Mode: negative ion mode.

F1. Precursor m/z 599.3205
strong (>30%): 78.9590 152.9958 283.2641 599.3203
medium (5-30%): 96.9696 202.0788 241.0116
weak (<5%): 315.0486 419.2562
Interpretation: Main product ions: 283.2641 C18H35O2-, 152.9958 C3H6O5P-, 78.9590 O3P-. LPI 18:0, C27H53O12P, [M-H]-; lysophosphatidylinositol by its class-specific fragments.

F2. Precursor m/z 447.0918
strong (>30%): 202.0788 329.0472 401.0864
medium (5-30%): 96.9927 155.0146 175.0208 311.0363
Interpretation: No annotation.

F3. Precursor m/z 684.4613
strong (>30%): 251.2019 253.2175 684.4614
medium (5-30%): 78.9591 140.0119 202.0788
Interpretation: [M-H]- of PE 16:1_16:2, C37H68NO8P (rule-based lipid annotation). Chain lengths come from the fragments; sn-positions and double-bond positions are open.

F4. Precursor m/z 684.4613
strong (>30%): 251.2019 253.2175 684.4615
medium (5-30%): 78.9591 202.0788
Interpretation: Assigned ions: 253.2175 C16H29O2-, 251.2019 C16H27O2-, 78.9591 O3P-. Ion C37H67NO8P-, likely [M-H]- of C37H68NO8P; structure open. Class: Glycerophospholipids. Confidence 0.93.

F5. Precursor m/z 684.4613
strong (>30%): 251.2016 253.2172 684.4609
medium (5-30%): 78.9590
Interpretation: Peaks explained: 253.2172 C16H29O2-, 251.2016 C16H27O2-, 78.9590 O3P-. Ion C37H67NO8P-, likely [M-H]- of C37H68NO8P; structure open. Class: Glycerophospholipids. Confidence 0.93.
